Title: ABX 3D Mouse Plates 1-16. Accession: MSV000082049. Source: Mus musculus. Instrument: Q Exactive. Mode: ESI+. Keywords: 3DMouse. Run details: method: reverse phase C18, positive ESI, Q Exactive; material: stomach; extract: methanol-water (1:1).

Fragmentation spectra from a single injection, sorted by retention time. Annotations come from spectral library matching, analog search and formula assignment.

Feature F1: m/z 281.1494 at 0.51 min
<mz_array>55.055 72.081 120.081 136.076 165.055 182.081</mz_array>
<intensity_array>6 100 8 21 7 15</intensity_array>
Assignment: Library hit: Val-Tyr; C14H20N2O4; [M+H]+; CC(C)C(N)C(=O)NC(Cc1ccc(O)cc1)C(=O)O.
Peak assignments: 182.081 C9H12NO3+ (piece *NC(Cc1ccc(O)cc1)C(=O)O); 165.055 C9H9O3+ (piece *C(Cc1ccc(O)cc1)C(=O)O); 136.076 C8H10NO+ tyrosine immonium; 72.081 C4H10N+ valine immonium; 55.055 C4H7+

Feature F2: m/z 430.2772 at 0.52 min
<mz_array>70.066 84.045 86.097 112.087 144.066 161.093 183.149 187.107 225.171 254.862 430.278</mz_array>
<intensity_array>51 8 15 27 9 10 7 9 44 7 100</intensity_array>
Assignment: Ion C18H36N7O5+, likely [M+H]+ of C18H35N7O5; structure open. Class: Polypeptides. Estimated probability 0.94.
Peak assignments: 430.278 C18H36N7O5+ (precursor); 225.171 C11H21N4O+; 183.149 C10H19N2O+; 161.093 C6H13N2O3+; 144.066 C6H10NO3+; 112.087 C5H10N3+; 86.097 C5H12N+; 84.045 C4H6NO+; 70.066 C4H8N+

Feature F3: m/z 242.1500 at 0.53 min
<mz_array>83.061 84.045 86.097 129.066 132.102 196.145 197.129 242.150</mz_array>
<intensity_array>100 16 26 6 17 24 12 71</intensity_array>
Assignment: Ion formula C11H20N3O3+; adduct and structure open. Estimated probability 0.99.
Ranked candidates: Gln-Leu, CC(C)CC(NC(=O)C(N)CCC(N)=O)C(=O)O as [M+H-H2O]+ 8%; CC(C)CC1NC(=O)C(CCC(N)=O)NC1=O as [M+H]+ 6%; Gln-Ile, CCC(C)C(NC(=O)C(N)CCC(N)=O)C(=O)O as [M+H-H2O]+ 3%; none of these 83%
Peak assignments: 242.150 C11H20N3O3+ (precursor); 197.129 C10H17N2O2+ (CH3NO lost); 196.145 C10H18N3O+ (CH2O2 lost); 132.102 C6H14NO2+; 129.066 C5H9N2O2+; 86.097 C5H12N+; 84.045 C4H6NO+; 83.061 C4H7N2+

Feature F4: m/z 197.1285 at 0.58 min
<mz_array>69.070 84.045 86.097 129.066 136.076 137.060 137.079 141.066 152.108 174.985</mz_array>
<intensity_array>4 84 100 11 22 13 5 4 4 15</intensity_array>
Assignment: Ion formula C10H17N2O2+; adduct and structure open. Estimated probability 0.93.
Ranked candidates: N-(2-hydroxy-3-methylbutyl)-5-oxopyrrolidine-2-carboxamide, CC(C)C(O)CNC(=O)C1CCC(=O)N1 as [M+H-H2O]+ 6%; Fasoracetam, O=C1CCC(C(=O)N2CCCCC2)N1 as [M+H]+ 6%; N-(3-hydroxypentyl)-5-oxopyrrolidine-2-carboxamide, CCC(O)CCNC(=O)C1CCC(=O)N1 as [M+H-H2O]+ 3%; none of these 85%
Peak assignments: 152.108 C9H14NO+ (CH3NO lost); 141.066 C6H9N2O2+ (C4H8 lost); 137.060 C8H9O2+ (C2H8N2 lost); 136.076 C8H10NO+ (C2H7NO lost); 129.066 C5H9N2O2+ (C5H8 lost); 86.097 C5H12N+; 84.045 C4H6NO+; 69.070 C5H9+

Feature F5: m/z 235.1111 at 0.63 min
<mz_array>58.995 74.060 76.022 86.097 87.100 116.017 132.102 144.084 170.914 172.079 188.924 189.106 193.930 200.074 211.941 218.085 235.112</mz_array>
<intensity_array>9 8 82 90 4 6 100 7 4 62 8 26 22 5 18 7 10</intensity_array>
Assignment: Ion C9H19N2O3S+, likely [M+H]+ of C9H18N2O3S; structure open. Class: Carboxylic acids and derivatives. Estimated probability 0.99.
Ranked candidates for C9H18N2O3S [M+H]+: Cys-Leu, CC(C)CC(NC(=O)C(N)CS)C(=O)O 50%; Cysteinyl-Isoleucine, CCC(C)C(NC(=O)C(N)CS)C(=O)O 3%; none of these 47%
Peak assignments: 235.112 C9H19N2O3S+ (precursor); 218.085 C9H16NO3S+ (NH3 lost); 200.074 C9H14NO2S+ (H2O + NH3 lost); 189.106 C8H17N2OS+ (CH2O2 lost); 172.079 C8H14NOS+ (CH5NO2 lost); 144.084 C7H14NS+ (C2H5NO3 lost); 132.102 C6H14NO2+; 116.017 C4H6NOS+; 86.097 C5H12N+; 76.022 C2H6NS+; 74.060 C3H8NO+; 58.995 C2H3S+

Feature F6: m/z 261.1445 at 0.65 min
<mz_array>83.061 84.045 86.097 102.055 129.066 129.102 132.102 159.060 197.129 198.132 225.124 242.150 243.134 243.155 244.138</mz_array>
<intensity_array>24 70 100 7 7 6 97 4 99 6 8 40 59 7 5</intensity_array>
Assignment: Ion C11H21N2O5+, likely [M+H]+ of C11H20N2O5; structure open. Class: Carboxylic acids and derivatives. Estimated probability 0.99.
Ranked candidates for C11H20N2O5 [M+H]+: glutamylisoleucine, CCC(C)C(NC(=O)C(N)CCC(=O)O)C(=O)O 43%; Glu-Leu, CC(C)CC(NC(=O)C(N)CCC(=O)O)C(=O)O 3%; gamma-Glu-Ile, CCC(C)C(NC(=O)CCC(N)C(=O)O)C(=O)O 3%; none of these 51%
Peak assignments: 243.134 C11H19N2O4+ (H2O lost); 225.124 C11H17N2O3+ (2 H2O lost); 197.129 C10H17N2O2+ (CH2O2 + H2O lost); 132.102 C6H14NO2+; 129.102 C6H13N2O+; 129.066 C5H9N2O2+; 102.055 C4H8NO2+; 86.097 C5H12N+; 84.045 C4H6NO+; 83.061 C4H7N2+

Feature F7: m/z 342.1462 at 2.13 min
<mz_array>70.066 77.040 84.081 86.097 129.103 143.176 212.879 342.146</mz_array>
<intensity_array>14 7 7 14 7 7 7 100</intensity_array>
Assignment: Ion C13H25N3NaO4S+, likely [M+Na]+ of C13H25N3O4S; structure open. Another ion of the same compound would help confirm this. Estimated probability 0.92.
Peak assignments: 342.146 C13H25N3NaO4S+ (precursor); 129.103 C6H13N2O+; 86.097 C5H12N+; 84.081 C5H10N+; 70.066 C4H8N+

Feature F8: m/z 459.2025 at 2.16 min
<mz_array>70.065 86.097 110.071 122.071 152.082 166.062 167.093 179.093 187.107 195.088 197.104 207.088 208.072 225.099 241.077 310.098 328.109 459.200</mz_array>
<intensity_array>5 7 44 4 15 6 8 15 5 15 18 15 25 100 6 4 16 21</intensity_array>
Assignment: Ion C18H31N6O6S+, likely [M+H]+ of C18H30N6O6S; structure open. Class: Polypeptides. Estimated probability 0.97.
Ranked candidates for C18H30N6O6S [M+H]+: CCC(C)C(NC(=O)C(CS)NC(=O)C(Cc1cnc[nH]1)NC(=O)C(N)CO)C(=O)O (in silico) 8%; CC(C)CC(NC(=O)C(CS)NC(=O)C(Cc1cnc[nH]1)NC(=O)C(N)CO)C(=O)O (in silico) 7%; none of these 85%
Peak assignments: 459.200 C18H31N6O6S+ (precursor); 310.098 C12H16N5O3S+; 225.099 C9H13N4O3+; 208.072 C9H10N3O3+; 207.088 C9H11N4O2+; 197.104 C8H13N4O2+; 195.088 C8H11N4O2+; 187.107 C8H15N2O3+; 179.093 C8H11N4O+; 167.093 C7H11N4O+; 166.062 C7H8N3O2+; 152.082 C7H10N3O+; 122.071 C6H8N3+; 110.071 C5H8N3+; 86.097 C5H12N+; 70.065 C4H8N+

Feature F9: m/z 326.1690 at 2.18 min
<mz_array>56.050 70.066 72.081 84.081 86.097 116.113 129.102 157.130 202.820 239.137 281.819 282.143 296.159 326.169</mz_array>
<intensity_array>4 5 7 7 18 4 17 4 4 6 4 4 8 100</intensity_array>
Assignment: Ion C13H25N3NaO5+, likely [M+Na]+ of C13H25N3O5; structure open. Class: Polypeptides. Another ion of the same compound would help confirm this. Estimated probability 0.92.
Peak assignments: 326.169 C13H25N3NaO5+ (precursor); 296.159 C12H23N3NaO4+ (CH2O lost); 282.143 C11H21N3NaO4+ (C2H4O lost); 239.137 C10H20N2NaO3+ (C3H5NO2 lost); 129.102 C6H13N2O+; 86.097 C5H12N+; 84.081 C5H10N+; 72.081 C4H10N+; 70.066 C4H8N+; 56.050 C3H6N+

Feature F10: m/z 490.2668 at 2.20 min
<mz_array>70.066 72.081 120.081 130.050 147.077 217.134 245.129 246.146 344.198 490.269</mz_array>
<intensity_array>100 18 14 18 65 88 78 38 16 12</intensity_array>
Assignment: Ion C24H36N5O6+, likely [M+H]+ of C24H35N5O6; structure open. Class: Polypeptides. Estimated probability 0.99.
Ranked candidates for C24H35N5O6 [M+H]+: CC(C)C(NC(=O)C(Cc1ccccc1)NC(=O)C1CCCN1)C(=O)NC(CCC(N)=O)C(=O)O (in silico) 23%; none of these 77%
Peak assignments: 490.269 C24H36N5O6+ (precursor); 344.198 C19H26N3O3+; 246.146 C10H20N3O4+; 245.129 C14H17N2O2+; 217.134 C13H17N2O+; 147.077 C5H11N2O3+; 130.050 C5H8NO3+; 120.081 C8H10N+; 72.081 C4H10N+; 70.066 C4H8N+

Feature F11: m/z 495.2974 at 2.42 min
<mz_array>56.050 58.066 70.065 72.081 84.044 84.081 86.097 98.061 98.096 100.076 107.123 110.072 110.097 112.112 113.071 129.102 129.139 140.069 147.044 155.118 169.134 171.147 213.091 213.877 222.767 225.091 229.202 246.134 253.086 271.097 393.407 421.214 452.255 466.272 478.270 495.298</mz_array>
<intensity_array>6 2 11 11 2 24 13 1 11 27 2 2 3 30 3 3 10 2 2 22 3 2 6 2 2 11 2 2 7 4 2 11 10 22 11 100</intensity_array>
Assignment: Ion C28H39N4O4+, likely [M+H]+ of C28H38N4O4; structure open. Estimated probability 0.95.
Ranked candidates for C28H38N4O4 [M+H]+: O=C1CC2NCCCNCCCCN(CCCN1)C(=O)CCc1ccc(O)c(c1)Oc1ccc2cc1 (in silico) 17%; O=C1CC2NCCCNCCCCN(CCCN1)C(=O)C(Cc1ccc(O)cc1)c1cc2ccc1O (in silico) 3%; none of these 80%
Peak assignments: 495.298 C28H39N4O4+ (precursor); 478.270 C28H36N3O4+ (NH3 lost); 466.272 C27H36N3O4+ (CH3N lost); 452.255 C26H34N3O4+ (C2H5N lost); 421.214 C25H29N2O4+ (C3H10N2 lost); 271.097 C16H15O4+; 253.086 C16H13O3+; 229.202 C11H25N4O+; 225.091 C15H13O2+; 213.091 C14H13O2+; 169.134 C9H17N2O+; 155.118 C8H15N2O+; 147.044 C9H7O2+; 129.139 C7H17N2+; 129.102 C6H13N2O+; 113.071 C5H9N2O+; 112.112 C7H14N+; 110.097 C7H12N+; 110.072 C5H8N3+; 100.076 C5H10NO+; 98.096 C6H12N+; 98.061 C5H8NO+; 86.097 C5H12N+; 84.081 C5H10N+; 84.044 C4H6NO+; 72.081 C4H10N+; 70.065 C4H8N+; 58.066 C3H8N+; 56.050 C3H6N+

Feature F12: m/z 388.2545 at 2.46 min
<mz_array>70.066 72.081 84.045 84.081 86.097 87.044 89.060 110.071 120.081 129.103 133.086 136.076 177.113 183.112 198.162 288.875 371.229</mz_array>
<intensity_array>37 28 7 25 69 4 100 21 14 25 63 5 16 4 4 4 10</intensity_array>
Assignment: Ion formula C16H38NO9+; adduct and structure open. Class: Organooxygen compounds. Estimated probability 0.99.
Peak assignments: 371.229 C16H35O9+ (NH3 lost); 177.113 C8H17O4+; 133.086 C6H13O3+; 89.060 C4H9O2+; 87.044 C4H7O2+

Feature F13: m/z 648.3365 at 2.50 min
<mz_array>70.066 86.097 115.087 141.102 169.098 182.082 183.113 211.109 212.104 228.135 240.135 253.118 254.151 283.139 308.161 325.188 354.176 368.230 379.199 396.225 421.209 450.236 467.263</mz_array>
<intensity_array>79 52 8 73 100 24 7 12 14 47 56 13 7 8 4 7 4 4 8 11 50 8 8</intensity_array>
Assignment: Ion C30H46N7O9+, likely [M+H]+ of C30H45N7O9; structure open. Class: Polypeptides. Estimated probability 0.92.
Ranked candidates for C30H45N7O9 [M+H]+: CC(C)CC(N)C(=O)NC(CC(N)=O)C(=O)N1CCCC1C(=O)NC(C)C(=O)NC(C)C(=O)NC(Cc1ccc(O)cc1)C(=O)O (in silico) 15%; none of these 85%
Peak assignments: 450.236 C21H32N5O6+; 421.209 C20H29N4O6+; 379.199 C18H27N4O5+; 368.230 C17H30N5O4+; 325.188 C15H25N4O4+; 308.161 C15H22N3O4+; 254.151 C12H20N3O3+; 253.118 C12H17N2O4+; 240.135 C11H18N3O3+; 228.135 C10H18N3O3+; 212.104 C9H14N3O3+; 211.109 C10H15N2O3+; 183.113 C9H15N2O2+; 182.082 C9H12NO3+; 169.098 C8H13N2O2+; 141.102 C7H13N2O+; 115.087 C5H11N2O+; 86.097 C5H12N+; 70.066 C4H8N+

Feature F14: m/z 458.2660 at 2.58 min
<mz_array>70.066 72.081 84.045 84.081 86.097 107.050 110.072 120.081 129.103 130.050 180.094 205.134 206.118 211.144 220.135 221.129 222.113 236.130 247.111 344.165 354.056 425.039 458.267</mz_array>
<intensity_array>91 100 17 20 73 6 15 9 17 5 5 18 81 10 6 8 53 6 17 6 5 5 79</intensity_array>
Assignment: Ion C25H36N3O5+, likely [M+H]+ of C25H35N3O5; structure open. Class: Phenols. Estimated probability 0.90.
Peak assignments: 458.267 C25H36N3O5+ (precursor); 344.165 C23H22NO2+; 247.111 C18H15O+; 222.113 C12H16NO3+; 221.129 C12H17N2O2+; 211.144 C11H19N2O2+; 206.118 C12H16NO2+; 205.134 C12H17N2O+; 130.050 C5H8NO3+; 129.103 C6H13N2O+; 120.081 C8H10N+; 110.072 C5H8N3+; 107.050 C7H7O+; 86.097 C5H12N+; 84.081 C5H10N+; 84.045 C4H6NO+; 72.081 C4H10N+; 70.066 C4H8N+

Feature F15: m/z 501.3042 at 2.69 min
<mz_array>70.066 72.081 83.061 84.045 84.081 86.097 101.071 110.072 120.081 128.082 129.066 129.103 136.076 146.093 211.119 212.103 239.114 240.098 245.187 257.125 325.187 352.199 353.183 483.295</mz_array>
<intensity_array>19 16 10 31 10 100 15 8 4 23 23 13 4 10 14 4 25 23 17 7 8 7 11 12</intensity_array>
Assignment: Ion C22H41N6O7+, likely [M+H]+ of C22H40N6O7; structure open. Class: Polypeptides. Estimated probability 0.98.
Peak assignments: 483.295 C22H39N6O6+ (H2O lost); 353.183 C16H25N4O5+; 352.199 C16H26N5O4+; 325.187 C15H25N4O4+; 257.125 C10H17N4O4+; 245.187 C12H25N2O3+; 240.098 C10H14N3O4+; 239.114 C10H15N4O3+; 212.103 C9H14N3O3+; 146.093 C5H12N3O2+; 136.076 C8H10NO+; 129.103 C6H13N2O+; 129.066 C5H9N2O2+; 128.082 C5H10N3O+; 120.081 C8H10N+; 110.072 C5H8N3+; 101.071 C4H9N2O+; 86.097 C5H12N+; 84.081 C5H10N+; 84.045 C4H6NO+; 83.061 C4H7N2+; 72.081 C4H10N+; 70.066 C4H8N+

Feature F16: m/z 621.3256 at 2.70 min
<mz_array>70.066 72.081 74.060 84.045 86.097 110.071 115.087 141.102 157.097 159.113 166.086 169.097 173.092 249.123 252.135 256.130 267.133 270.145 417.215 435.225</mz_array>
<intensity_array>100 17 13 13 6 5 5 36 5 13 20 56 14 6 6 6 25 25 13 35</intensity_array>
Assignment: Ion C29H45N6O9+, likely [M+H]+ of C29H44N6O9; structure open. Estimated probability 0.94.
Ranked candidates for C29H44N6O9 [M+H]+: CC(NC(=O)C1CCCN1C(=O)C(CO)NC(=O)C(N)C(C)C)C(=O)NC(C(=O)NC(Cc1ccccc1)C(=O)O)C(C)O (in silico) 12%; none of these 88%
Peak assignments: 435.225 C21H31N4O6+; 270.145 C12H20N3O4+; 267.133 C11H17N5O3+•; 256.130 C11H18N3O4+; 252.135 C12H18N3O3+; 249.123 C13H17N2O3+; 173.092 C7H13N2O3+; 169.097 C8H13N2O2+; 166.086 C9H12NO2+; 159.113 C7H15N2O2+; 157.097 C7H13N2O2+; 141.102 C7H13N2O+; 115.087 C5H11N2O+; 110.071 C5H8N3+; 86.097 C5H12N+; 84.045 C4H6NO+; 74.060 C3H8NO+; 72.081 C4H10N+; 70.066 C4H8N+

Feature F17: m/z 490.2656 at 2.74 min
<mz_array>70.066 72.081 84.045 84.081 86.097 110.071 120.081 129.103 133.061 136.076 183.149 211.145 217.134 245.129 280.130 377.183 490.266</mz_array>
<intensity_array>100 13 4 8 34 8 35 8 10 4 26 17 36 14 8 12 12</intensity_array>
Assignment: Ion C24H36N5O6+, likely [M+H]+ of C24H35N5O6; structure open. Estimated probability 0.99.
Ranked candidates for C24H35N5O6 [M+H]+: CC(C)CC(N)C(=O)N1CCCC1C(=O)NC(Cc1ccccc1)C(=O)NC(CC(N)=O)C(=O)O (in silico) 9%; CCC(C)C(N)C(=O)N1CCCC1C(=O)NC(Cc1ccccc1)C(=O)NC(CC(N)=O)C(=O)O (in silico) 6%; none of these 85%
Peak assignments: 490.266 C24H36N5O6+ (precursor); 377.183 C18H25N4O5+; 280.130 C13H18N3O4+; 245.129 C14H17N2O2+; 217.134 C13H17N2O+; 211.145 C11H19N2O2+; 183.149 C10H19N2O+; 136.076 C8H10NO+; 133.061 C4H9N2O3+; 129.103 C6H13N2O+; 120.081 C8H10N+; 110.071 C5H8N3+; 86.097 C5H12N+; 84.081 C5H10N+; 84.045 C4H6NO+; 72.081 C4H10N+; 70.066 C4H8N+

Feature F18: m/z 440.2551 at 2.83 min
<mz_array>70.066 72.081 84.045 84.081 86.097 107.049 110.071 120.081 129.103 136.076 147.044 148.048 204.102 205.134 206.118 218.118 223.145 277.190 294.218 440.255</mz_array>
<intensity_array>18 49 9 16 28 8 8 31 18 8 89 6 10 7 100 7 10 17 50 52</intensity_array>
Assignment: Ion C25H34N3O4+, likely [M+H]+ of C25H33N3O4; structure open. Estimated probability 0.91.
Ranked candidates for C25H33N3O4 [M+H]+: O=C(C=Cc1ccc(O)cc1)NCCCCNCCCNC(=O)CCc1ccc(O)cc1 (in silico) 6%; NCCCCN(CCCNC(=O)CCc1ccc(O)cc1)C(=O)C=Cc1ccc(O)cc1 (in silico) 4%; none of these 90%
Peak assignments: 440.255 C25H34N3O4+ (precursor); 294.218 C16H28N3O2+; 277.190 C16H25N2O2+; 223.145 C12H19N2O2+; 218.118 C13H16NO2+; 206.118 C12H16NO2+; 205.134 C12H17N2O+; 204.102 C12H14NO2+; 147.044 C9H7O2+; 136.076 C8H10NO+; 129.103 C6H13N2O+; 120.081 C8H10N+; 110.071 C5H8N3+; 107.049 C7H7O+; 86.097 C5H12N+; 84.081 C5H10N+; 84.045 C4H6NO+; 72.081 C4H10N+; 70.066 C4H8N+
